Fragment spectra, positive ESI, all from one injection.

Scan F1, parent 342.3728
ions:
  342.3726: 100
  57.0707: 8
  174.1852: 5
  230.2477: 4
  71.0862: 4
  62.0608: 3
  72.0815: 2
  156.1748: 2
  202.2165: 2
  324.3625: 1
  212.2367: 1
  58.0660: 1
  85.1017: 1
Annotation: C22H48NO+; most likely C22H47NO as [M+H]+. No structure assigned. CE 27.5.
Candidates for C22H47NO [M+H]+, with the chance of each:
- CCCCCCCCCCCCN(CCO)CCCCCCCC (in silico), p=0.11
- other, p=0.89
Annotated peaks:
- 342.3726 = precursor
- 324.3625 = C22H46N+ loss of H2O
- 230.2477 = C14H32NO+
- 212.2367 = C14H30N+
- 202.2165 = C12H28NO+
- 174.1852 = C10H24NO+
- 156.1748 = C10H22N+
- 85.1017 = C6H13+
- 72.0815 = C4H10N+
- 71.0862 = C5H11+
- 62.0608 = C2H8NO+
- 58.0660 = C3H8N+
- 57.0707 = C4H9+

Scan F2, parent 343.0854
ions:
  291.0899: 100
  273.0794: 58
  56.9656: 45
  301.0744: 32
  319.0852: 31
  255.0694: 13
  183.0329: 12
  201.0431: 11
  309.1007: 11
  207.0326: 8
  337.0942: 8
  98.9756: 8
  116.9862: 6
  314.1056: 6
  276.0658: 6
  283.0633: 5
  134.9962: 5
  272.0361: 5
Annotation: Not annotated. CE 27.5.

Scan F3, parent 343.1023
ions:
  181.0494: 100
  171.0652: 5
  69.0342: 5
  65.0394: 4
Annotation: Composition C15H19O9+; not identified further. CE 27.5.
Annotated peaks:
- 181.0494 = C9H9O4+
- 171.0652 = C8H11O4+
- 69.0342 = C4H5O+
- 65.0394 = C5H5+

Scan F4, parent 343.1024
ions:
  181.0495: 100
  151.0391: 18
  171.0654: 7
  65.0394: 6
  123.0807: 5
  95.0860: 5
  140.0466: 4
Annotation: Composition C15H19O9+; not identified further. CE 27.5.
Annotated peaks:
- 181.0495 = C9H9O4+
- 171.0654 = C8H11O4+
- 151.0391 = C8H7O3+
- 123.0807 = C8H11O+
- 95.0860 = C7H11+
- 65.0394 = C5H5+

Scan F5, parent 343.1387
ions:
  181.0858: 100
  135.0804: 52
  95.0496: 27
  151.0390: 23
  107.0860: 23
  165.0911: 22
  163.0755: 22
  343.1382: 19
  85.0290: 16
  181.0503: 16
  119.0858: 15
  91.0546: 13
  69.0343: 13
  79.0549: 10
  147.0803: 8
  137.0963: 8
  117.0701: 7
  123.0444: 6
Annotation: Composition C16H23O8+; not identified further. CE 27.5.
Annotated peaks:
- 343.1382 = precursor
- 181.0858 = C10H13O3+
- 181.0503 = C9H9O4+
- 165.0911 = C10H13O2+
- 163.0755 = C10H11O2+
- 151.0390 = C8H7O3+
- 147.0803 = C10H11O+
- 137.0963 = C9H13O+
- 135.0804 = C9H11O+
- 123.0444 = C7H7O2+
- 119.0858 = C9H11+
- 117.0701 = C9H9+
- 107.0860 = C8H11+
- 95.0496 = C6H7O+
- 91.0546 = C7H7+
- 85.0290 = C4H5O2+
- 79.0549 = C6H7+
- 69.0343 = C4H5O+

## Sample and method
Source given for the study: Leonurus japonicus
MS platform: Q Exactive
Project: Reference metabolome of Leonurus japonicus, several tissues, redundant spectra removed
